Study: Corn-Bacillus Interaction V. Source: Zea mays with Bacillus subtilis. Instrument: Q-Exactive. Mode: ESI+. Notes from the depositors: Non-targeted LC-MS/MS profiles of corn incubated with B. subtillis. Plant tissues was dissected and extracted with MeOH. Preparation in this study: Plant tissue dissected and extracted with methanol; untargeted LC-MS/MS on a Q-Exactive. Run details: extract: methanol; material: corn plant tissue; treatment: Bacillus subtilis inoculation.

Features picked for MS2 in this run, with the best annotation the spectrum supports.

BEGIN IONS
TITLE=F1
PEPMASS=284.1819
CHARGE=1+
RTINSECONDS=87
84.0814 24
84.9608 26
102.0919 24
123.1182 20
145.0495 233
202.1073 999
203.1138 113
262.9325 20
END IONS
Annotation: No annotation.

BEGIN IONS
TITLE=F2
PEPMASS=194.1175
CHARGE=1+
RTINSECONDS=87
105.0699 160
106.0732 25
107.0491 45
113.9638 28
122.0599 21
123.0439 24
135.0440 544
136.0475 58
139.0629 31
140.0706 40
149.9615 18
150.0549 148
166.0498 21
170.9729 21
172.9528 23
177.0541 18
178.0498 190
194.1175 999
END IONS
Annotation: Composition C11H16NO2+; not identified further. (p = 0.98)

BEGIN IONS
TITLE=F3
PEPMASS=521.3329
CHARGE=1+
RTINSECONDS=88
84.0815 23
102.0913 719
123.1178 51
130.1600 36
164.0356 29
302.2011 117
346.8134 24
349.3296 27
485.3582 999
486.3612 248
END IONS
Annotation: No annotation.

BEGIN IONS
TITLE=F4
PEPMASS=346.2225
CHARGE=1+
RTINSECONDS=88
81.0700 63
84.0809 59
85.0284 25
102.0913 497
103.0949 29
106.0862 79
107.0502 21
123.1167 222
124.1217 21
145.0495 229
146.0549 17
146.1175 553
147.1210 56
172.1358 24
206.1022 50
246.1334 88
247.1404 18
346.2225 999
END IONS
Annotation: Assigned ions: 146.1175 C7H16NO2+, 102.0913 C5H12NO+. C17H32NO6+; most likely C17H31NO6 as [M+H]+. No structure assigned. (p = 0.95).
Structure candidates for C17H31NO6 [M+H]+, most likely first: 15% CC1(C)CC(O)CC(C)(C)N1CCOCCOC(=O)CCC(=O)O (in silico) | 85% not listed

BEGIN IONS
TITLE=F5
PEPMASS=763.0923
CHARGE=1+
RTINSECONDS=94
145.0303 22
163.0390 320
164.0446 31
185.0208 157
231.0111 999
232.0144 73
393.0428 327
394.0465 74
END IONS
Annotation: Fragment formulas: 393.0428 C15H14NaO11+, 231.0111 C6H8NaO8+. Composition C30H28NaO22+; not identified further. (p = 0.93).
Structure candidates for C15H14O11 [2M+Na]+, most likely first: 30% 2-O-Caffeoylhydroxycitric acid, O=C(O)CC(O)(C(=O)O)C(OC(=O)C=Cc1ccc(O)c(O)c1)C(=O)O | 70% not listed

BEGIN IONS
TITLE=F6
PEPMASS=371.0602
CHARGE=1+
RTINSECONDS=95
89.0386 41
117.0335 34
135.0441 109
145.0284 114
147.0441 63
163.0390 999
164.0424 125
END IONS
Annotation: Peaks explained: 163.0390 C9H7O3+, 145.0284 C9H5O2+. C15H15O11+; most likely C15H14O11 as [M+H]+. No structure assigned. (p = 0.98).
Structure candidates for C15H14O11 [M+H]+, most likely first: 17% 2-O-Caffeoylhydroxycitric acid, O=C(O)CC(O)(C(=O)O)C(OC(=O)C=Cc1ccc(O)c(O)c1)C(=O)O | 83% not listed

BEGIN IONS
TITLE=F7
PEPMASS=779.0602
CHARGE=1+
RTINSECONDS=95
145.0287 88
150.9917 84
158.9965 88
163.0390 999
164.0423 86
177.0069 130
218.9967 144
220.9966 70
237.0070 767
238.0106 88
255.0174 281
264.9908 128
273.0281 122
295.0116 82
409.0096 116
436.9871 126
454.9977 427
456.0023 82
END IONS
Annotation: No annotation.

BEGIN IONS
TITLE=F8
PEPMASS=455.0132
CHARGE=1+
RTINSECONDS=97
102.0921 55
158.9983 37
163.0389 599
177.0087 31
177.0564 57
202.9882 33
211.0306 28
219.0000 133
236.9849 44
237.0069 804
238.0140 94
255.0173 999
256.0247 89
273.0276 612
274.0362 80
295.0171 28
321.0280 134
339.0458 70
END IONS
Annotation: Unassigned.

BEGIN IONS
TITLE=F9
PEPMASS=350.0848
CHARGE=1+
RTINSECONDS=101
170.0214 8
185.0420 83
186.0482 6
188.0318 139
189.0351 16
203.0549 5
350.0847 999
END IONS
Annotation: C14H17NNaO8+; most likely C14H17NO8 as [M+Na]+. No structure assigned. (p = 0.99).
Structure candidates for C14H17NO8 [M+Na]+, most likely first: 34% HBOA + O-Hex, O=C1Nc2ccccc2OC1OC1OC(CO)C(O)C(O)C1O | 5% O=C1Oc2ccccc2NC1OC1OC(CO)C(O)C(O)C1O | 61% not listed

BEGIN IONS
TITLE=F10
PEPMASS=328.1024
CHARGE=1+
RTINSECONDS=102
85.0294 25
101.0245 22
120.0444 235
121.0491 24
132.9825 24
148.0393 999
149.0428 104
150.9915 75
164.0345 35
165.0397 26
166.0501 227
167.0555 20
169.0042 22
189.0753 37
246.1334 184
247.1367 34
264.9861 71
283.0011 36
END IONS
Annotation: Assigned ions: 166.0501 C8H8NO3+, 148.0393 C8H6NO2+, 120.0444 C7H6NO+. C14H18NO8+; most likely C14H17NO8 as [M+H]+. No structure assigned. (p = 0.96).
Structure candidates for C14H17NO8 [M+H]+, most likely first: 36% HBOA + O-Hex, O=C1Nc2ccccc2OC1OC1OC(CO)C(O)C(O)C1O | 11% O=C1Oc2ccccc2NC1OC1OC(CO)C(O)C(O)C1O | 53% not listed

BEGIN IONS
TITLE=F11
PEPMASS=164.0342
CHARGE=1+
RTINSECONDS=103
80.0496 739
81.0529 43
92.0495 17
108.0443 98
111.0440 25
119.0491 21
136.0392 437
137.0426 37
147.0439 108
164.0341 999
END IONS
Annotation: Composition C8H6NO3+; not identified further. (p = 1.00)

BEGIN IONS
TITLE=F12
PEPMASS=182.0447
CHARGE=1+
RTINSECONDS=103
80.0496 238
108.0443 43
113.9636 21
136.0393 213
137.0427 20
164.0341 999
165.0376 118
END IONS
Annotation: Composition C8H8NO4+; not identified further. (p = 1.00)

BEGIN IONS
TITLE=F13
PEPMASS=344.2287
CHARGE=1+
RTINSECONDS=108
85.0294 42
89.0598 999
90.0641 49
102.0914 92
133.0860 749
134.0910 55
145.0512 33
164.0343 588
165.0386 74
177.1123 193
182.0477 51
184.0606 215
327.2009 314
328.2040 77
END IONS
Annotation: Peaks explained: 327.2009 C14H31O8+, 177.1123 C8H17O4+, 133.0860 C6H13O3+, 89.0598 C4H9O2+, 85.0294 C4H5O2+. Best structure, with high confidence: heptaethylene glycol, OCCOCCOCCOCCOCCOCCOCCO (C14H30O8, [M+NH4]+). Class: Organooxygen compounds. (p = 0.92).
Structure candidates for C14H30O8 [M+NH4]+, most likely first: 92% heptaethylene glycol, OCCOCCOCCOCCOCCOCCOCCO | 8% not listed

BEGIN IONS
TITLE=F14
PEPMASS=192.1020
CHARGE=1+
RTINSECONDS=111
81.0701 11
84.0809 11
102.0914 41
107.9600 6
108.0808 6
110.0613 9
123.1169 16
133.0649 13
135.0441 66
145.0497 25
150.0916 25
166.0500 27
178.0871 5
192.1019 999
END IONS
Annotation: Composition C11H14NO2+; not identified further. (p = 0.98)

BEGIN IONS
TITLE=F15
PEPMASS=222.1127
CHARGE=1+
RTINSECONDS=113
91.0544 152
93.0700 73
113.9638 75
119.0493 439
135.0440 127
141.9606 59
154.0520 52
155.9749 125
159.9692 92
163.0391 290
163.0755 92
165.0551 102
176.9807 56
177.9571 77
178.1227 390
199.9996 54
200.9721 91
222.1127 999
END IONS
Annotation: Assigned ions: 178.1227 C11H16NO+, 163.0391 C9H7O3+, 119.0493 C8H7O+, 91.0544 C7H7+. Composition C12H16NO3+; not identified further. (p = 1.00)

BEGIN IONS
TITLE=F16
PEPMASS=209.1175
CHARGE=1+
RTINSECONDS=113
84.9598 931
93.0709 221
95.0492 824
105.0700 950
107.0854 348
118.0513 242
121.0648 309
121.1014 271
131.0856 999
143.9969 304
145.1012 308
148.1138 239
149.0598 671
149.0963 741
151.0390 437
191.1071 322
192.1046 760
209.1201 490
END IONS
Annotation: Composition C12H17O3+; not identified further. (p = 0.93)

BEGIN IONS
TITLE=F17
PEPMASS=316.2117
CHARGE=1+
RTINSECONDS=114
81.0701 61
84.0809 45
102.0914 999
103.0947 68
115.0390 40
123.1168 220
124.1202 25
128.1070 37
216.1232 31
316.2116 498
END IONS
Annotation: Main product ions: 102.0914 C5H12NO+, 84.0809 C5H10N+, 81.0701 C6H9+. C16H30NO5+; most likely C16H29NO5 as [M+H]+. No structure assigned. Class: Fatty Acyls. (p = 0.92).
Structure candidates for C16H29NO5 [M+H]+, most likely first: 11% COC(=O)CCC(=O)OCCN1C(C)(C)CC(O)CC1(C)C | 3% CC1(C)CC(OC(=O)CCCC(=O)O)CC(C)(C)N1CCO (in silico) | 3% COC(=O)CCC(=O)OC1CC(C)(C)N(CCO)C(C)(C)C1 (in silico) | 83% not listed

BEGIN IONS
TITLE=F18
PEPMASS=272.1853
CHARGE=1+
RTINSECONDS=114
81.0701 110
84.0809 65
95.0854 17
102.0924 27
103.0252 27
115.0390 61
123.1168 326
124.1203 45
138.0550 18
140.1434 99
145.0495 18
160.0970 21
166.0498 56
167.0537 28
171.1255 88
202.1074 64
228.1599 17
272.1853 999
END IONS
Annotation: C14H26NO4+; most likely C14H25NO4 as [M+H]+. No structure assigned. (p = 0.93).
Structure candidates for C14H25NO4 [M+H]+, most likely first: 38% COC(=O)CCC(=O)OC1CC(C)(C)NC(C)(C)C1 | 37% CC1(C)CC(OC(=O)CCCC(=O)O)CC(C)(C)N1 | 25% not listed

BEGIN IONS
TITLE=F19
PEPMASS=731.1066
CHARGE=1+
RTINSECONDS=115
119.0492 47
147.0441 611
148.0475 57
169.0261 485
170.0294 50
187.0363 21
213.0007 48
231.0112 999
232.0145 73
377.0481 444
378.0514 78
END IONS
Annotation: Composition C30H28NaO20+; not identified further. (p = 0.95).
Structure candidates for C15H14O10 [2M+Na]+, most likely first: 23% O=C(O)CC(O)(C(=O)O)C(OC(=O)C=Cc1ccc(O)cc1)C(=O)O | 77% not listed

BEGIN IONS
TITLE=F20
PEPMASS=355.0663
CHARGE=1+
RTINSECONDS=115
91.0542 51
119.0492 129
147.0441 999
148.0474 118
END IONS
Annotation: Peaks explained: 147.0441 C9H7O2+, 119.0492 C8H7O+. C15H15O10+; most likely C15H14O10 as [M+H]+. No structure assigned. (p = 0.97).
Structure candidates for C15H14O10 [M+H]+, most likely first: 48% O=C(O)CC(O)(C(=O)O)C(OC(=O)C=Cc1ccc(O)cc1)C(=O)O | 52% not listed
